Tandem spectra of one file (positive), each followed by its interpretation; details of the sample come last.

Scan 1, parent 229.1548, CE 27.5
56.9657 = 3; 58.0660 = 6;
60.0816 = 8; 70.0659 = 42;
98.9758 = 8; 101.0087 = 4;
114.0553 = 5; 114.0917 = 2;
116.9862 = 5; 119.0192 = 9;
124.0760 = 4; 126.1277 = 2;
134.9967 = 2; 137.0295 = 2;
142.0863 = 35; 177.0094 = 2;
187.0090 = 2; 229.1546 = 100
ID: Ion formula C11H21N2O3+; adduct and structure open. Class: Carboxylic acids and derivatives. Confidence 1.00.
Chance of each structure for C11H20N2O3 [M]+: Tmap, CC(C(=O)N1CCCC1C(=O)[O-])[N+](C)(C)C 30% | other 70%
Fragment ions: m/z 58.0660 C3H8N+ (loss of C8H13NO3) | m/z 60.0816 C3H10N+ (loss of C8H11NO3) | m/z 70.0659 C4H8N+ (loss of C7H13NO3) | m/z 114.0553 C5H8NO2+ (loss of C6H13NO) | m/z 114.0917 C6H12NO+ (loss of C5H9NO2) | m/z 124.0760 C7H10NO+ (loss of C4H11NO2) | m/z 126.1277 C8H16N+ (loss of C3H5NO3) | m/z 142.0863 C7H12NO2+ (loss of C4H9NO) | m/z 229.1546 C11H21N2O3+ precursor

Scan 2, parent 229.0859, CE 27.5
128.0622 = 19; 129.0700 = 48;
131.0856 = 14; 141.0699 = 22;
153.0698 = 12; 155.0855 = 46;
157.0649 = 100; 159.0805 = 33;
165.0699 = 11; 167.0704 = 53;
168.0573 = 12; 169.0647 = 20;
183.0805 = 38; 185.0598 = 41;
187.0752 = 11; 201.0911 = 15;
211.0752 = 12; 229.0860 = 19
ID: Ion formula C14H13O3+; adduct and structure open. Confidence 1.00.
Fragment ions: m/z 128.0622 C10H8+• | m/z 129.0700 C10H9+ (loss of C4H4O3) | m/z 131.0856 C10H11+ (loss of C4H2O3) | m/z 141.0699 C11H9+ (loss of C3H4O3) | m/z 153.0698 C12H9+ (loss of C2H4O3) | m/z 155.0855 C12H11+ (loss of C2H2O3) | m/z 157.0649 C11H9O+ (loss of C3H4O2) | m/z 159.0805 C11H11O+ (loss of C3H2O2) | m/z 165.0699 C13H9+ (loss of CH2O2 + H2O) | m/z 168.0573 C12H8O+• | m/z 169.0647 C12H9O+ (loss of C2H4O2) | m/z 183.0805 C13H11O+ (loss of CH2O2) | m/z 185.0598 C12H9O2+ (loss of C2H4O) | m/z 187.0752 C12H11O2+ (loss of C2H2O) | m/z 201.0911 C13H13O2+ (loss of CO) | m/z 211.0752 C14H11O2+ (loss of H2O) | m/z 229.0860 C14H13O3+ precursor

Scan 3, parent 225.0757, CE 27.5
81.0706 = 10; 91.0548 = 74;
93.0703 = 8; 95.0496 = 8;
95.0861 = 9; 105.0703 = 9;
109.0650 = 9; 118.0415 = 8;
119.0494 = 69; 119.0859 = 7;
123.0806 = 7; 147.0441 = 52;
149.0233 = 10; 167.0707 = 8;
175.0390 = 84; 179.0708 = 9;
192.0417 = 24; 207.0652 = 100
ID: Tentative: Sinapic acid (C11H12O5, [M+H]+), C(=O)(O)C=Cc1cc(OC)c(O)c(OC)c1, or a close isomer. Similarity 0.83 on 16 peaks.
Fragment ions: m/z 91.0548 C7H7+ (loss of C4H6O5) | m/z 95.0496 C6H7O+ (loss of C5H6O4) | m/z 119.0494 C8H7O+ (loss of C3H6O4) | m/z 147.0441 C9H7O2+ (loss of C2H6O3) | m/z 149.0233 C8H5O3+ (loss of C3H8O2) | m/z 175.0390 C10H7O3+ (loss of CH6O2) | m/z 179.0708 C10H11O3+ (loss of CH2O2) | m/z 192.0417 C10H8O4+• | m/z 207.0652 C11H11O4+ (loss of H2O)

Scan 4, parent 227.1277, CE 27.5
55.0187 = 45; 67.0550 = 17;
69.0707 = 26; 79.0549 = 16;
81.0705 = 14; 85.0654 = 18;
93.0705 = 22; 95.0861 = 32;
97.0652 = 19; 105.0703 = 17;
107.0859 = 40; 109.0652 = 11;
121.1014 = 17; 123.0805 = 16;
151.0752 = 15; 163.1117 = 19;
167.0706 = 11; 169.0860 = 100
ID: C12H19O4+; most likely C12H18O4 as [M+H]+. No structure assigned. Confidence 0.91.
Fragment ions: m/z 55.0187 C3H3O+ (loss of C9H16O3) | m/z 67.0550 C5H7+ (loss of C7H12O4) | m/z 69.0707 C5H9+ (loss of C7H10O4) | m/z 79.0549 C6H7+ (loss of C6H12O4) | m/z 81.0705 C6H9+ (loss of C6H10O4) | m/z 85.0654 C5H9O+ (loss of C7H10O3) | m/z 93.0705 C7H9+ (loss of C5H10O4) | m/z 95.0861 C7H11+ (loss of C5H8O4) | m/z 97.0652 C6H9O+ (loss of C6H10O3) | m/z 105.0703 C8H9+ (loss of C4H10O4) | m/z 107.0859 C8H11+ (loss of C4H8O4) | m/z 109.0652 C7H9O+ (loss of C5H10O3) | m/z 121.1014 C9H13+ (loss of C3H6O4) | m/z 123.0805 C8H11O+ (loss of C4H8O3) | m/z 151.0752 C9H11O2+ (loss of C3H8O2) | m/z 163.1117 C11H15O+ (loss of CH2O2 + H2O) | m/z 167.0706 C9H11O3+ (loss of C3H8O) | m/z 169.0860 C9H13O3+ (loss of C3H6O)

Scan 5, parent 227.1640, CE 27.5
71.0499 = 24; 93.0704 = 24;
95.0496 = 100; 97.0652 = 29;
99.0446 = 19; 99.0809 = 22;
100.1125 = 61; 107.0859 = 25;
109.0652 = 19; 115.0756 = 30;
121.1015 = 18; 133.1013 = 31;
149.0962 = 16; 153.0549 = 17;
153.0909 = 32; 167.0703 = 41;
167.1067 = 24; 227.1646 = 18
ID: C13H23O3+; most likely C13H22O3 as [M+H]+. No structure assigned. Confidence 0.90.
Fragment ions: m/z 71.0499 C4H7O+ (loss of C9H16O2) | m/z 93.0704 C7H9+ (loss of C6H14O3) | m/z 95.0496 C6H7O+ (loss of C7H16O2) | m/z 97.0652 C6H9O+ (loss of C7H14O2) | m/z 99.0446 C5H7O2+ (loss of C8H16O) | m/z 99.0809 C6H11O+ (loss of C7H12O2) | m/z 107.0859 C8H11+ (loss of C5H12O3) | m/z 109.0652 C7H9O+ (loss of C6H14O2) | m/z 115.0756 C6H11O2+ (loss of C7H12O) | m/z 121.1015 C9H13+ (loss of C4H10O3) | m/z 133.1013 C10H13+ (loss of C3H10O3) | m/z 149.0962 C10H13O+ (loss of C3H10O2) | m/z 153.0909 C9H13O2+ (loss of C4H10O) | m/z 167.1067 C10H15O2+ (loss of C3H8O) | m/z 227.1646 C13H23O3+ precursor

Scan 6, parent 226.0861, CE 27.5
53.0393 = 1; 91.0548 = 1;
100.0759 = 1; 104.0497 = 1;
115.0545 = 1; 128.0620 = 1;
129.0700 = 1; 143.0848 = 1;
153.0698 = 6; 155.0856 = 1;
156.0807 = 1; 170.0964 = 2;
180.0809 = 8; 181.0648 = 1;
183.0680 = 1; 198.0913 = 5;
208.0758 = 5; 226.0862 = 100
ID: Ion formula C14H12NO2+; adduct and structure open. Confidence 0.98.
Chance of each structure for C14H11NO2 [M+H]+: O=C1NC(=O)C23C4C=CC5C4C4C(C=CC42)C153 10% | 4-ethenyl-5-prop-2-enylideneisoquinoline-1,3-dione, C=CC=c1cccc2c1=C(C=C)C(=O)NC2=O 6% | other 84%
Fragment ions: m/z 53.0393 C4H5+ (loss of C10H7NO2) | m/z 91.0548 C7H7+ (loss of C7H5NO2) | m/z 104.0497 C7H6N+ (loss of C7H6O2) | m/z 115.0545 C9H7+ (loss of C5H5NO2) | m/z 129.0700 C10H9+ (loss of C4H3NO2) | m/z 143.0848 C11H11+ (loss of C3HNO2) | m/z 153.0698 C12H9+ (loss of C2H3NO2) | m/z 155.0856 C12H11+ (loss of C2HNO2) | m/z 156.0807 C11H10N+ (loss of C3H2O2) | m/z 170.0964 C12H12N+ (loss of C2O2) | m/z 180.0809 C13H10N+ (loss of CH2O2) | m/z 181.0648 C13H9O+ (loss of CH3NO) | m/z 198.0913 C13H12NO+ (loss of CO) | m/z 208.0758 C14H10NO+ (loss of H2O) | m/z 226.0862 C14H12NO2+ precursor

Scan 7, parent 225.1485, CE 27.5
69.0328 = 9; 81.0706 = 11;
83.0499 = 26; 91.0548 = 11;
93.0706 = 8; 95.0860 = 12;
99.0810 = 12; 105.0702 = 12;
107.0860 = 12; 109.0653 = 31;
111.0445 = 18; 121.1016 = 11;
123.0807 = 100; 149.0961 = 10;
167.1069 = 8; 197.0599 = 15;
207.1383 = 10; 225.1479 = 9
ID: Ion formula C13H21O3+; adduct and structure open. Confidence 1.00.
Fragment ions: m/z 69.0328 C4H5O+ (loss of C9H16O2) | m/z 81.0706 C6H9+ (loss of C7H12O3) | m/z 83.0499 C5H7O+ (loss of C8H14O2) | m/z 91.0548 C7H7+ (loss of C6H14O3) | m/z 93.0706 C7H9+ (loss of C6H12O3) | m/z 95.0860 C7H11+ (loss of C6H10O3) | m/z 99.0810 C6H11O+ (loss of C7H10O2) | m/z 105.0702 C8H9+ (loss of C5H12O3) | m/z 107.0860 C8H11+ (loss of C5H10O3) | m/z 109.0653 C7H9O+ (loss of C6H12O2) | m/z 111.0445 C6H7O2+ (loss of C7H14O) | m/z 121.1016 C9H13+ (loss of C4H8O3) | m/z 123.0807 C8H11O+ (loss of C5H10O2) | m/z 149.0961 C10H13O+ (loss of C3H8O2) | m/z 167.1069 C10H15O2+ (loss of C3H6O) | m/z 207.1383 C13H19O2+ (loss of H2O) | m/z 225.1479 C13H21O3+ precursor

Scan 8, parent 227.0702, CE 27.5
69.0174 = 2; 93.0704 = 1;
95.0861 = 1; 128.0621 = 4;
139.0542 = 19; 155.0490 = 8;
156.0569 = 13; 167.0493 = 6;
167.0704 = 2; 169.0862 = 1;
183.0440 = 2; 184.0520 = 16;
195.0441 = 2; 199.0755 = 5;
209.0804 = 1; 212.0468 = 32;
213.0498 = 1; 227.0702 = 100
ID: Ion formula C14H11O3+; adduct and structure open. Confidence 1.00.
Fragment ions: m/z 128.0621 C10H8+• | m/z 139.0542 C11H7+ (loss of C3H4O3) | m/z 155.0490 C11H7O+ (loss of C3H4O2) | m/z 156.0569 C11H8O+• | m/z 167.0493 C12H7O+ (loss of C2H4O2) | m/z 183.0440 C12H7O2+ (loss of C2H4O) | m/z 184.0520 C12H8O2+• | m/z 195.0441 C13H7O2+ (loss of CH4O) | m/z 199.0755 C13H11O2+ (loss of CO) | m/z 212.0468 C13H8O3+• | m/z 227.0702 C14H11O3+ precursor

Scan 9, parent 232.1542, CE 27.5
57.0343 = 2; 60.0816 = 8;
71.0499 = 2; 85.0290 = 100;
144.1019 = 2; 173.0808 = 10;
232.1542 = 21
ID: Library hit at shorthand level: CAR 4:0 | C11H22NO4 | [M]+. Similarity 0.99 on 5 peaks.
Fragment ions: m/z 57.0343 C3H5O+ (loss of C8H17NO3) | m/z 60.0816 C3H10N+ (loss of C8H12O4) | m/z 71.0499 C4H7O+ (loss of C7H15NO3) | m/z 85.0290 C4H5O2+ (loss of C7H17NO2) | m/z 144.1019 C7H14NO2+ (loss of C4H8O2) | m/z 173.0808 C8H13O4+ (loss of C3H9N) | m/z 232.1542 C11H22NO4+ precursor

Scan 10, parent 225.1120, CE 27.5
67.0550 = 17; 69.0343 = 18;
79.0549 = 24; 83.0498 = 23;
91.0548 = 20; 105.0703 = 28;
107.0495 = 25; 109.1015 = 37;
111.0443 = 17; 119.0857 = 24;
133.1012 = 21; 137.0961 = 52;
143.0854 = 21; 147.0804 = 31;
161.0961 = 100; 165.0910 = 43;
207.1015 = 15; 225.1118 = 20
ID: Ion formula C12H17O4+; adduct and structure open. Confidence 1.00.
Fragment ions: m/z 67.0550 C5H7+ (loss of C7H10O4) | m/z 69.0343 C4H5O+ (loss of C8H12O3) | m/z 79.0549 C6H7+ (loss of C6H10O4) | m/z 83.0498 C5H7O+ (loss of C7H10O3) | m/z 91.0548 C7H7+ (loss of C5H10O4) | m/z 105.0703 C8H9+ (loss of C4H8O4) | m/z 107.0495 C7H7O+ (loss of C5H10O3) | m/z 109.1015 C8H13+ (loss of C4H4O4) | m/z 111.0443 C6H7O2+ (loss of C6H10O2) | m/z 119.0857 C9H11+ (loss of C3H6O4) | m/z 133.1012 C10H13+ (loss of C2H4O4) | m/z 137.0961 C9H13O+ (loss of C3H4O3) | m/z 143.0854 C11H11+ (loss of CH6O4) | m/z 147.0804 C10H11O+ (loss of C2H6O3) | m/z 161.0961 C11H13O+ (loss of CH2O2 + H2O) | m/z 165.0910 C10H13O2+ (loss of C2H4O2) | m/z 207.1015 C12H15O3+ (loss of H2O) | m/z 225.1118 C12H17O4+ precursor

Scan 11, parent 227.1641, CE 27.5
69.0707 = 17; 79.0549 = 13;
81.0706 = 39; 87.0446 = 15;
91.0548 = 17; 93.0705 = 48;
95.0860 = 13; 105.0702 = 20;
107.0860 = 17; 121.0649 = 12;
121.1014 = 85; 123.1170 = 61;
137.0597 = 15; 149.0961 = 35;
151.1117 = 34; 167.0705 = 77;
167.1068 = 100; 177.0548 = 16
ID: C13H23O3+; most likely C13H22O3 as [M+H]+. No structure assigned. Confidence 0.90.
Fragment ions: m/z 69.0707 C5H9+ (loss of C8H14O3) | m/z 79.0549 C6H7+ (loss of C7H16O3) | m/z 81.0706 C6H9+ (loss of C7H14O3) | m/z 87.0446 C4H7O2+ (loss of C9H16O) | m/z 91.0548 C7H7+ (loss of C6H16O3) | m/z 93.0705 C7H9+ (loss of C6H14O3) | m/z 95.0860 C7H11+ (loss of C6H12O3) | m/z 105.0702 C8H9+ (loss of C5H14O3) | m/z 107.0860 C8H11+ (loss of C5H12O3) | m/z 121.0649 C8H9O+ (loss of C5H14O2) | m/z 121.1014 C9H13+ (loss of C4H10O3) | m/z 123.1170 C9H15+ (loss of C4H8O3) | m/z 149.0961 C10H13O+ (loss of C3H10O2) | m/z 151.1117 C10H15O+ (loss of C3H8O2) | m/z 167.1068 C10H15O2+ (loss of C3H8O)

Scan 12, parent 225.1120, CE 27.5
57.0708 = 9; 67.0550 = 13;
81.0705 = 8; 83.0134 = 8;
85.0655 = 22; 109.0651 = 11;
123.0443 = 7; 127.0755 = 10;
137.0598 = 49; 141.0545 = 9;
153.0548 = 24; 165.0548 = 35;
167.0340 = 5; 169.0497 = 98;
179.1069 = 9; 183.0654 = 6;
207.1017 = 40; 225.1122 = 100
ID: Level 3: related to the [M+H]+ ion of phlorisovalerophenone, CC(C)CC(=O)c1c(O)cc(O)cc1O, with +CH2 (+14.0157 Da). 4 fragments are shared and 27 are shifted. So [M+H]+ of C12H16O4. Reads as one more CH2 (methylated form or homolog). The scaffold is a hypothesis.
Fragment ions: m/z 81.0705 C6H9+ (loss of C6H8O4) | m/z 109.0651 C7H9O+ (loss of C5H8O3) | m/z 123.0443 C7H7O2+ (loss of C5H10O2) | m/z 127.0755 C7H11O2+ (loss of C5H6O2) | m/z 137.0598 C8H9O2+ (loss of C4H8O2) | m/z 141.0545 C7H9O3+ (loss of C5H8O) | m/z 153.0548 C8H9O3+ (loss of C4H8O) | m/z 165.0548 C9H9O3+ (loss of C3H8O) | m/z 167.0340 C8H7O4+ (loss of C4H10) | m/z 169.0497 C8H9O4+ (loss of C4H8) | m/z 179.1069 C11H15O2+ (loss of CH2O2) | m/z 183.0654 C9H11O4+ (loss of C3H6) | m/z 207.1017 C12H15O3+ (loss of H2O) | m/z 225.1122 C12H17O4+ precursor

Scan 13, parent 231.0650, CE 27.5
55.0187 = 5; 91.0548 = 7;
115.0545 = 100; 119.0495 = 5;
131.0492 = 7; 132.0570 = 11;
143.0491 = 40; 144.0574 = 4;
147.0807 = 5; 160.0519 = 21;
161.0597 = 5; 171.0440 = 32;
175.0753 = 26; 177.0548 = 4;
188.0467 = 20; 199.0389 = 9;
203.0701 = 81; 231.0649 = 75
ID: Ion formula C13H11O4+; adduct and structure open. Confidence 1.00.
Fragment ions: m/z 55.0187 C3H3O+ (loss of C10H8O3) | m/z 91.0548 C7H7+ (loss of C6H4O4) | m/z 115.0545 C9H7+ (loss of C4H4O4) | m/z 119.0495 C8H7O+ (loss of C5H4O3) | m/z 131.0492 C9H7O+ (loss of C4H4O3) | m/z 132.0570 C9H8O+• | m/z 143.0491 C10H7O+ (loss of C3H4O3) | m/z 147.0807 C10H11O+ (loss of C3O3) | m/z 160.0519 C10H8O2+• | m/z 161.0597 C10H9O2+ (loss of C3H2O2) | m/z 171.0440 C11H7O2+ (loss of C2H4O2) | m/z 175.0753 C11H11O2+ (loss of C2O2) | m/z 188.0467 C11H8O3+• | m/z 199.0389 C12H7O3+ (loss of CH4O) | m/z 203.0701 C12H11O3+ (loss of CO) | m/z 231.0649 C13H11O4+ precursor

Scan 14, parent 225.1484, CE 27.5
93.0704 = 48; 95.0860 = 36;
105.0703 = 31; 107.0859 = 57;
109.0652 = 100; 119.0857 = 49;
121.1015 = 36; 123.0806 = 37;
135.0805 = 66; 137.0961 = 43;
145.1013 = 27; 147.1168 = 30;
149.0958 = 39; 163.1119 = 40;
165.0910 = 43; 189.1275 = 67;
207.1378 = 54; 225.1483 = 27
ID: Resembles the [M+H-2H2O]+ spectrum of FA 18:2;O3 (m/z 293.2111); the precursor differs by -C5H8. (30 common, 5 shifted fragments) Ion formula C13H21O3+. The scaffold is a hypothesis.
Fragment ions: m/z 93.0704 C7H9+ (loss of C6H12O3) | m/z 95.0860 C7H11+ (loss of C6H10O3) | m/z 105.0703 C8H9+ (loss of C5H12O3) | m/z 107.0859 C8H11+ (loss of C5H10O3) | m/z 109.0652 C7H9O+ (loss of C6H12O2) | m/z 119.0857 C9H11+ (loss of C4H10O3) | m/z 121.1015 C9H13+ (loss of C4H8O3) | m/z 123.0806 C8H11O+ (loss of C5H10O2) | m/z 135.0805 C9H11O+ (loss of C4H10O2) | m/z 137.0961 C9H13O+ (loss of C4H8O2) | m/z 145.1013 C11H13+ (loss of C2H8O3) | m/z 147.1168 C11H15+ (loss of C2H6O3) | m/z 149.0958 C10H13O+ (loss of C3H8O2) | m/z 163.1119 C11H15O+ (loss of C2H6O2) | m/z 189.1275 C13H17O+ (loss of 2 H2O) | m/z 207.1378 C13H19O2+ (loss of H2O) | m/z 225.1483 C13H21O3+ precursor

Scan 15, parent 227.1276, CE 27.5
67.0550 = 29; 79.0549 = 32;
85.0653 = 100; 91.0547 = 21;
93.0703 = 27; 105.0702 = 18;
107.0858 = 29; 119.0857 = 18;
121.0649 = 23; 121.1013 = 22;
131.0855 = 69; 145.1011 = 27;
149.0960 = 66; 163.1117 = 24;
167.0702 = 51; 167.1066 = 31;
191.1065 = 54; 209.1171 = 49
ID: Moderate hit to 12-hydroxyjasmonic acid, O=C(O)CC1CCC(=O)C1CC=CCCO; C12H18O4 as [M+H]+. The formula is firmer than the structure.
Fragment ions: m/z 79.0549 C6H7+ (loss of C6H12O4) | m/z 85.0653 C5H9O+ (loss of C7H10O3) | m/z 91.0547 C7H7+ (loss of C5H12O4) | m/z 93.0703 C7H9+ (loss of C5H10O4) | m/z 105.0702 C8H9+ (loss of C4H10O4) | m/z 107.0858 C8H11+ (loss of C4H8O4) | m/z 119.0857 C9H11+ (loss of C3H8O4) | m/z 121.0649 C8H9O+ (loss of C4H10O3) | m/z 121.1013 C9H13+ (loss of C3H6O4) | m/z 131.0855 C10H11+ (loss of C2H8O4) | m/z 145.1011 C11H13+ (loss of CH6O4) | m/z 149.0960 C10H13O+ (loss of C2H6O3) | m/z 163.1117 C11H15O+ (loss of CH2O2 + H2O) | m/z 167.0702 C9H11O3+ (loss of C3H8O) | m/z 167.1066 C10H15O2+ (loss of C2H4O2) | m/z 191.1065 C12H15O2+ (loss of 2 H2O) | m/z 209.1171 C12H17O3+ (loss of H2O)

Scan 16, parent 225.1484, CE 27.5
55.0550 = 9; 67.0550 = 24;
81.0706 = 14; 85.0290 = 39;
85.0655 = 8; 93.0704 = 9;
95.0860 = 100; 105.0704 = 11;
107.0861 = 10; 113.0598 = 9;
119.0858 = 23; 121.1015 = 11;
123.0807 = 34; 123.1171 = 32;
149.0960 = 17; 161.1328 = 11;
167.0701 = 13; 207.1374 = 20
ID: C13H21O3+; most likely C13H20O3 as [M+H]+. No structure assigned. Confidence 0.89.
Fragment ions: m/z 55.0550 C4H7+ (loss of C9H14O3) | m/z 67.0550 C5H7+ (loss of C8H14O3) | m/z 81.0706 C6H9+ (loss of C7H12O3) | m/z 85.0290 C4H5O2+ (loss of C9H16O) | m/z 85.0655 C5H9O+ (loss of C8H12O2) | m/z 93.0704 C7H9+ (loss of C6H12O3) | m/z 95.0860 C7H11+ (loss of C6H10O3) | m/z 105.0704 C8H9+ (loss of C5H12O3) | m/z 107.0861 C8H11+ (loss of C5H10O3) | m/z 113.0598 C6H9O2+ (loss of C7H12O) | m/z 119.0858 C9H11+ (loss of C4H10O3) | m/z 121.1015 C9H13+ (loss of C4H8O3) | m/z 123.0807 C8H11O+ (loss of C5H10O2) | m/z 123.1171 C9H15+ (loss of C4H6O3) | m/z 149.0960 C10H13O+ (loss of C3H8O2) | m/z 161.1328 C12H17+ (loss of CH2O2 + H2O) | m/z 167.0701 C9H11O3+ (loss of C4H10) | m/z 207.1374 C13H19O2+ (loss of H2O)

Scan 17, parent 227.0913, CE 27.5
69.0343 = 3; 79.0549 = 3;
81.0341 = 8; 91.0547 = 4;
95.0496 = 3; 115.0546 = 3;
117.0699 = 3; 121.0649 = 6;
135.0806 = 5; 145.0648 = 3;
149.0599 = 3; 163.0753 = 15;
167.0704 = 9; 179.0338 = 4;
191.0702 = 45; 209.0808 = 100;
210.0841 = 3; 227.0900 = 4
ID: C11H15O5+; most likely C11H14O5 as [M+H]+. No structure assigned. Confidence 0.96.
Fragment ions: m/z 81.0341 C5H5O+ (loss of C6H10O4) | m/z 91.0547 C7H7+ (loss of C4H8O5) | m/z 121.0649 C8H9O+ (loss of C3H6O4) | m/z 135.0806 C9H11O+ (loss of C2H4O4) | m/z 163.0753 C10H11O2+ (loss of CH2O2 + H2O) | m/z 167.0704 C9H11O3+ (loss of C2H4O2) | m/z 191.0702 C11H11O3+ (loss of 2 H2O) | m/z 209.0808 C11H13O4+ (loss of H2O) | m/z 227.0900 C11H15O5+ precursor

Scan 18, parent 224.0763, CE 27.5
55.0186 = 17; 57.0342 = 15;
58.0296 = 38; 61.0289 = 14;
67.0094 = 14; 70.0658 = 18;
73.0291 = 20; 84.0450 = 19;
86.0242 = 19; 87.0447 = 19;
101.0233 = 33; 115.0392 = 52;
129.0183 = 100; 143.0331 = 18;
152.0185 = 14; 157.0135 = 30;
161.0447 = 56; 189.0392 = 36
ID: Ion formula C7H14NO7+; adduct and structure open. Confidence 1.00.
Fragment ions: m/z 55.0186 C3H3O+ (loss of C4H11NO6) | m/z 57.0342 C3H5O+ (loss of C4H9NO6) | m/z 61.0289 C2H5O2+ (loss of C5H9NO5) | m/z 73.0291 C3H5O2+ (loss of C4H9NO5) | m/z 87.0447 C4H7O2+ (loss of C3H7NO5) | m/z 101.0233 C4H5O3+ (loss of C3H9NO4) | m/z 115.0392 C5H7O3+ (loss of C2H7NO4) | m/z 129.0183 C5H5O4+ (loss of C2H9NO3) | m/z 143.0331 C6H7O4+ (loss of CH7NO3) | m/z 152.0185 C3H6NO6+ (loss of C4H8O) | m/z 157.0135 C6H5O5+ (loss of CH9NO2) | m/z 161.0447 C6H9O5+ (loss of CH5NO2) | m/z 189.0392 C7H9O6+ (loss of H2O + NH3)

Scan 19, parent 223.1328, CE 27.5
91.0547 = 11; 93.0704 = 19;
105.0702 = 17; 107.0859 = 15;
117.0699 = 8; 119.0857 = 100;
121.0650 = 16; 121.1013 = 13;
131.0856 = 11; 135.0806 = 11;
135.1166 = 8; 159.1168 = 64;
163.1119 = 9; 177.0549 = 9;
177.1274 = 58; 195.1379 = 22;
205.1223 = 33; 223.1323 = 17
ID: Level 3: related to the [M+H]+ ion of Damsin, C=C1C(=O)OC2C1CCC(C)C1CCC(=O)C12C, with -C2H2 (-26.0157 Da). (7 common, 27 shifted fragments) Ion C13H19O3+, neutral C13H18O3. The formula is firmer than the structure.
Fragment ions: m/z 91.0547 C7H7+ (loss of C6H12O3) | m/z 93.0704 C7H9+ (loss of C6H10O3) | m/z 105.0702 C8H9+ (loss of C5H10O3) | m/z 107.0859 C8H11+ (loss of C5H8O3) | m/z 117.0699 C9H9+ (loss of C4H10O3) | m/z 119.0857 C9H11+ (loss of C4H8O3) | m/z 121.0650 C8H9O+ (loss of C5H10O2) | m/z 121.1013 C9H13+ (loss of C4H6O3) | m/z 131.0856 C10H11+ (loss of C3H8O3) | m/z 135.0806 C9H11O+ (loss of C4H8O2) | m/z 135.1166 C10H15+ (loss of C3H4O3) | m/z 159.1168 C12H15+ (loss of CH2O2 + H2O) | m/z 163.1119 C11H15O+ (loss of C2H4O2) | m/z 177.1274 C12H17O+ (loss of CH2O2) | m/z 205.1223 C13H17O2+ (loss of H2O) | m/z 223.1323 C13H19O3+ precursor

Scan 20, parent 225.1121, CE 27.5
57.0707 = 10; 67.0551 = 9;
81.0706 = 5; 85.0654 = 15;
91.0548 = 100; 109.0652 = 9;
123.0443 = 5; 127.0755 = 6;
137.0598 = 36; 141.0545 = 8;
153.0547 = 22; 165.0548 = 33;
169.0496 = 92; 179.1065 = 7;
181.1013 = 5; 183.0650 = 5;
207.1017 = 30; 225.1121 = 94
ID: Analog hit: phlorisovalerophenone | CC(C)CC(=O)c1c(O)cc(O)cc1O | [M+H]+ | delta +14.0157 | +CH2. (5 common, 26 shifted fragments) So [M+H]+ of C12H16O4. Treat the relationship as a lead only.
Fragment ions: m/z 81.0706 C6H9+ (loss of C6H8O4) | m/z 91.0548 C7H7+ (loss of C5H10O4) | m/z 109.0652 C7H9O+ (loss of C5H8O3) | m/z 123.0443 C7H7O2+ (loss of C5H10O2) | m/z 127.0755 C7H11O2+ (loss of C5H6O2) | m/z 137.0598 C8H9O2+ (loss of C4H8O2) | m/z 141.0545 C7H9O3+ (loss of C5H8O) | m/z 153.0547 C8H9O3+ (loss of C4H8O) | m/z 165.0548 C9H9O3+ (loss of C3H8O) | m/z 169.0496 C8H9O4+ (loss of C4H8) | m/z 179.1065 C11H15O2+ (loss of CH2O2) | m/z 183.0650 C9H11O4+ (loss of C3H6) | m/z 207.1017 C12H15O3+ (loss of H2O) | m/z 225.1121 C12H17O4+ precursor

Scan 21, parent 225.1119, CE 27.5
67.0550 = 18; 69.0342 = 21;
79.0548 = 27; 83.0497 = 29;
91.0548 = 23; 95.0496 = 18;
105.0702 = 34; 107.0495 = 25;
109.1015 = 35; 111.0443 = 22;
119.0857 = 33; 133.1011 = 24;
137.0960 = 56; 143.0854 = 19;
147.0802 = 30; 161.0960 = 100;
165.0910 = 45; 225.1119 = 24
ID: Ion formula C12H17O4+; adduct and structure open. Confidence 1.00.
Fragment ions: m/z 67.0550 C5H7+ (loss of C7H10O4) | m/z 69.0342 C4H5O+ (loss of C8H12O3) | m/z 79.0548 C6H7+ (loss of C6H10O4) | m/z 83.0497 C5H7O+ (loss of C7H10O3) | m/z 91.0548 C7H7+ (loss of C5H10O4) | m/z 95.0496 C6H7O+ (loss of C6H10O3) | m/z 105.0702 C8H9+ (loss of C4H8O4) | m/z 107.0495 C7H7O+ (loss of C5H10O3) | m/z 109.1015 C8H13+ (loss of C4H4O4) | m/z 111.0443 C6H7O2+ (loss of C6H10O2) | m/z 119.0857 C9H11+ (loss of C3H6O4) | m/z 133.1011 C10H13+ (loss of C2H4O4) | m/z 137.0960 C9H13O+ (loss of C3H4O3) | m/z 143.0854 C11H11+ (loss of CH6O4) | m/z 147.0802 C10H11O+ (loss of C2H6O3) | m/z 161.0960 C11H13O+ (loss of CH2O2 + H2O) | m/z 165.0910 C10H13O2+ (loss of C2H4O2) | m/z 225.1119 C12H17O4+ precursor

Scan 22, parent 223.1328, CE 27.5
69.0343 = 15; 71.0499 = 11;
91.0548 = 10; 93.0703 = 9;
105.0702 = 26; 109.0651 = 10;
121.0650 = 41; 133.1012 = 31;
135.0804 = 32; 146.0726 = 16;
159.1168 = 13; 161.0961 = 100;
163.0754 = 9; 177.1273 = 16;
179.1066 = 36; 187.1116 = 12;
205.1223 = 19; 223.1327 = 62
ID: Ion formula C13H19O3+; adduct and structure open. Confidence 1.00.
Fragment ions: m/z 69.0343 C4H5O+ (loss of C9H14O2) | m/z 71.0499 C4H7O+ (loss of C9H12O2) | m/z 91.0548 C7H7+ (loss of C6H12O3) | m/z 93.0703 C7H9+ (loss of C6H10O3) | m/z 105.0702 C8H9+ (loss of C5H10O3) | m/z 109.0651 C7H9O+ (loss of C6H10O2) | m/z 121.0650 C8H9O+ (loss of C5H10O2) | m/z 133.1012 C10H13+ (loss of C3H6O3) | m/z 135.0804 C9H11O+ (loss of C4H8O2) | m/z 146.0726 C10H10O+• | m/z 159.1168 C12H15+ (loss of CH2O2 + H2O) | m/z 161.0961 C11H13O+ (loss of C2H6O2) | m/z 163.0754 C10H11O2+ (loss of C3H8O) | m/z 177.1273 C12H17O+ (loss of CH2O2) | m/z 179.1066 C11H15O2+ (loss of C2H4O) | m/z 187.1116 C13H15O+ (loss of 2 H2O) | m/z 205.1223 C13H17O2+ (loss of H2O) | m/z 223.1327 C13H19O3+ precursor

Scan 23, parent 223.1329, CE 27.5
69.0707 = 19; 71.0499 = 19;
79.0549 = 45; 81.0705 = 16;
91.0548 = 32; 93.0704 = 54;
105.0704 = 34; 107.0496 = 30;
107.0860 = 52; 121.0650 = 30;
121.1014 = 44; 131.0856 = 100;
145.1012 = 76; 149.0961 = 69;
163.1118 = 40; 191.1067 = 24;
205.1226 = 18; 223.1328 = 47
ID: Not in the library, but it fragments like Methyl jasmonate (CCC=CCC1C(=O)CCC1CC(=O)OC) offset by -2.0157 = -H2. 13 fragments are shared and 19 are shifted. Likely C13H18O3, observed as [M+H]+. Reads as two fewer hydrogens (one more ring or double bond). Treat the relationship as a lead only.
Fragment ions: m/z 69.0707 C5H9+ (loss of C8H10O3) | m/z 71.0499 C4H7O+ (loss of C9H12O2) | m/z 79.0549 C6H7+ (loss of C7H12O3) | m/z 81.0705 C6H9+ (loss of C7H10O3) | m/z 91.0548 C7H7+ (loss of C6H12O3) | m/z 93.0704 C7H9+ (loss of C6H10O3) | m/z 105.0704 C8H9+ (loss of C5H10O3) | m/z 107.0496 C7H7O+ (loss of C6H12O2) | m/z 107.0860 C8H11+ (loss of C5H8O3) | m/z 121.0650 C8H9O+ (loss of C5H10O2) | m/z 121.1014 C9H13+ (loss of C4H6O3) | m/z 131.0856 C10H11+ (loss of C3H8O3) | m/z 145.1012 C11H13+ (loss of C2H6O3) | m/z 149.0961 C10H13O+ (loss of C3H6O2) | m/z 163.1118 C11H15O+ (loss of C2H4O2) | m/z 191.1067 C12H15O2+ (loss of CH4O) | m/z 205.1226 C13H17O2+ (loss of H2O) | m/z 223.1328 C13H19O3+ precursor

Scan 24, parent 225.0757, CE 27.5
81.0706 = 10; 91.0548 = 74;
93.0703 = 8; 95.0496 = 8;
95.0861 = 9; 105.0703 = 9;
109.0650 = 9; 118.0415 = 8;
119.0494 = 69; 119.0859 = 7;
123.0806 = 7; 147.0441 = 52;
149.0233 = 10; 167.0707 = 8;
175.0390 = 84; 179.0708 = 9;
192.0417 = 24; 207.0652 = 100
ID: Formula C11H12O5, ion [M+H]+. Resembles Sinapic acid (COc1cc(C=CC(=O)O)cc(OC)c1O) but not peak for peak; possibly an isomer. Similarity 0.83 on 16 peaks.
Fragment ions: m/z 91.0548 C7H7+ (loss of C4H6O5) | m/z 95.0496 C6H7O+ (loss of C5H6O4) | m/z 119.0494 C8H7O+ (loss of C3H6O4) | m/z 147.0441 C9H7O2+ (loss of C2H6O3) | m/z 149.0233 C8H5O3+ (loss of C3H8O2) | m/z 175.0390 C10H7O3+ (loss of CH6O2) | m/z 179.0708 C10H11O3+ (loss of CH2O2) | m/z 192.0417 C10H8O4+• | m/z 207.0652 C11H11O4+ (loss of H2O)

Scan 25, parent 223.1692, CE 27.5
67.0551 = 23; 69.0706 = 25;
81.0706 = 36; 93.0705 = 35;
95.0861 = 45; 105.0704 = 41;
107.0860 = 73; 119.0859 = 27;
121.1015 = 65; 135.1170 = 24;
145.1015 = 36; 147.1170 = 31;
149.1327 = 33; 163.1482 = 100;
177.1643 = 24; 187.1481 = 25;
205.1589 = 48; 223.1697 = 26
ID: Ion formula C14H23O2+; adduct and structure open. Confidence 1.00.
Fragment ions: m/z 67.0551 C5H7+ (loss of C9H16O2) | m/z 69.0706 C5H9+ (loss of C9H14O2) | m/z 81.0706 C6H9+ (loss of C8H14O2) | m/z 93.0705 C7H9+ (loss of C7H14O2) | m/z 95.0861 C7H11+ (loss of C7H12O2) | m/z 105.0704 C8H9+ (loss of C6H14O2) | m/z 107.0860 C8H11+ (loss of C6H12O2) | m/z 119.0859 C9H11+ (loss of C5H12O2) | m/z 121.1015 C9H13+ (loss of C5H10O2) | m/z 135.1170 C10H15+ (loss of C4H8O2) | m/z 145.1015 C11H13+ (loss of C3H10O2) | m/z 147.1170 C11H15+ (loss of C3H8O2) | m/z 149.1327 C11H17+ (loss of C3H6O2) | m/z 163.1482 C12H19+ (loss of C2H4O2) | m/z 177.1643 C13H21+ (loss of CH2O2) | m/z 187.1481 C14H19+ (loss of 2 H2O) | m/z 205.1589 C14H21O+ (loss of H2O) | m/z 223.1697 C14H23O2+ precursor

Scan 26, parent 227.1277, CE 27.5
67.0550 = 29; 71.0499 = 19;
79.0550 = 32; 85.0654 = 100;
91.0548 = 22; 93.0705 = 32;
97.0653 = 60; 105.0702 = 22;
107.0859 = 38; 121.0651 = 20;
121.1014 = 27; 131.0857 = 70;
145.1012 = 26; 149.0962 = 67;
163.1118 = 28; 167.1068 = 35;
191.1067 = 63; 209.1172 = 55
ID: Level 3: C12H18O4 | [M+H]+ | 12-hydroxyjasmonic acid or isomer | O=C(O)CC1CCC(=O)C1CC=CCCO. (Lipids and lipid-like molecules / Fatty Acyls).
Fragment ions: m/z 79.0550 C6H7+ (loss of C6H12O4) | m/z 85.0654 C5H9O+ (loss of C7H10O3) | m/z 91.0548 C7H7+ (loss of C5H12O4) | m/z 93.0705 C7H9+ (loss of C5H10O4) | m/z 97.0653 C6H9O+ (loss of C6H10O3) | m/z 105.0702 C8H9+ (loss of C4H10O4) | m/z 107.0859 C8H11+ (loss of C4H8O4) | m/z 121.0651 C8H9O+ (loss of C4H10O3) | m/z 121.1014 C9H13+ (loss of C3H6O4) | m/z 131.0857 C10H11+ (loss of C2H8O4) | m/z 145.1012 C11H13+ (loss of CH6O4) | m/z 149.0962 C10H13O+ (loss of C2H6O3) | m/z 163.1118 C11H15O+ (loss of CH2O2 + H2O) | m/z 167.1068 C10H15O2+ (loss of C2H4O2) | m/z 191.1067 C12H15O2+ (loss of 2 H2O) | m/z 209.1172 C12H17O3+ (loss of H2O)

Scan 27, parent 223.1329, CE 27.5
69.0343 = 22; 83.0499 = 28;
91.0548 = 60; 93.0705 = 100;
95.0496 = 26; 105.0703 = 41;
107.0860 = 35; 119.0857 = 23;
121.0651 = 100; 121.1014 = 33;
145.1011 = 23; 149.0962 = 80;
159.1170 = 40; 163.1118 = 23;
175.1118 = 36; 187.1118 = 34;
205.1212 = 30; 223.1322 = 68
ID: Ion formula C13H19O3+; adduct and structure open. Confidence 1.00.
Fragment ions: m/z 69.0343 C4H5O+ (loss of C9H14O2) | m/z 83.0499 C5H7O+ (loss of C8H12O2) | m/z 91.0548 C7H7+ (loss of C6H12O3) | m/z 93.0705 C7H9+ (loss of C6H10O3) | m/z 95.0496 C6H7O+ (loss of C7H12O2) | m/z 105.0703 C8H9+ (loss of C5H10O3) | m/z 107.0860 C8H11+ (loss of C5H8O3) | m/z 119.0857 C9H11+ (loss of C4H8O3) | m/z 121.0651 C8H9O+ (loss of C5H10O2) | m/z 121.1014 C9H13+ (loss of C4H6O3) | m/z 145.1011 C11H13+ (loss of C2H6O3) | m/z 149.0962 C10H13O+ (loss of C3H6O2) | m/z 159.1170 C12H15+ (loss of CH2O2 + H2O) | m/z 163.1118 C11H15O+ (loss of C2H4O2) | m/z 175.1118 C12H15O+ (loss of CH4O2) | m/z 187.1118 C13H15O+ (loss of 2 H2O) | m/z 223.1322 C13H19O3+ precursor

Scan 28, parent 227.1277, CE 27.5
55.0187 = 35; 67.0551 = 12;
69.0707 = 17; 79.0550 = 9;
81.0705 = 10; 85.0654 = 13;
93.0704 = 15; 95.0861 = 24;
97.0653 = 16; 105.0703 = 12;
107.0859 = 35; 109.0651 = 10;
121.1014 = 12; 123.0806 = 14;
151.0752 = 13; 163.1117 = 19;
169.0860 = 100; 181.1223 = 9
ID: C12H19O4+; most likely C12H18O4 as [M+H]+. No structure assigned. Confidence 0.91.
Fragment ions: m/z 55.0187 C3H3O+ (loss of C9H16O3) | m/z 67.0551 C5H7+ (loss of C7H12O4) | m/z 69.0707 C5H9+ (loss of C7H10O4) | m/z 79.0550 C6H7+ (loss of C6H12O4) | m/z 81.0705 C6H9+ (loss of C6H10O4) | m/z 85.0654 C5H9O+ (loss of C7H10O3) | m/z 93.0704 C7H9+ (loss of C5H10O4) | m/z 95.0861 C7H11+ (loss of C5H8O4) | m/z 97.0653 C6H9O+ (loss of C6H10O3) | m/z 105.0703 C8H9+ (loss of C4H10O4) | m/z 107.0859 C8H11+ (loss of C4H8O4) | m/z 109.0651 C7H9O+ (loss of C5H10O3) | m/z 121.1014 C9H13+ (loss of C3H6O4) | m/z 123.0806 C8H11O+ (loss of C4H8O3) | m/z 151.0752 C9H11O2+ (loss of C3H8O2) | m/z 163.1117 C11H15O+ (loss of CH2O2 + H2O) | m/z 169.0860 C9H13O3+ (loss of C3H6O) | m/z 181.1223 C11H17O2+ (loss of CH2O2)

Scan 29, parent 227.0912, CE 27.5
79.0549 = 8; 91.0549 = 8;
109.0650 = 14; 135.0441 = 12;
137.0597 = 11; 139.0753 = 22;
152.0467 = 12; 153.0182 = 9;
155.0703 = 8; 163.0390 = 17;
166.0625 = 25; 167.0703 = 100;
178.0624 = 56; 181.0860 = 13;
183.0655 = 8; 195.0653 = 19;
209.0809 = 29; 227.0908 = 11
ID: Ion formula C11H15O5+; adduct and structure open. Confidence 1.00.
Fragment ions: m/z 79.0549 C6H7+ (loss of C5H8O5) | m/z 91.0549 C7H7+ (loss of C4H8O5) | m/z 109.0650 C7H9O+ (loss of C4H6O4) | m/z 135.0441 C8H7O2+ (loss of C3H8O3) | m/z 137.0597 C8H9O2+ (loss of C3H6O3) | m/z 139.0753 C8H11O2+ (loss of C3H4O3) | m/z 152.0467 C8H8O3+• | m/z 153.0182 C7H5O4+ (loss of C4H10O) | m/z 155.0703 C8H11O3+ (loss of C3H4O2) | m/z 163.0390 C9H7O3+ (loss of C2H8O2) | m/z 166.0625 C9H10O3+• | m/z 167.0703 C9H11O3+ (loss of C2H4O2) | m/z 178.0624 C10H10O3+• | m/z 181.0860 C10H13O3+ (loss of CH2O2) | m/z 183.0655 C9H11O4+ (loss of C2H4O) | m/z 195.0653 C10H11O4+ (loss of CH4O) | m/z 209.0809 C11H13O4+ (loss of H2O) | m/z 227.0908 C11H15O5+ precursor

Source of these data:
Study organism: Callistemon rigidus
Acquired on: Q Exactive
Title: Reference metabolome of Callistemon rigidus, several tissues, redundant spectra removed
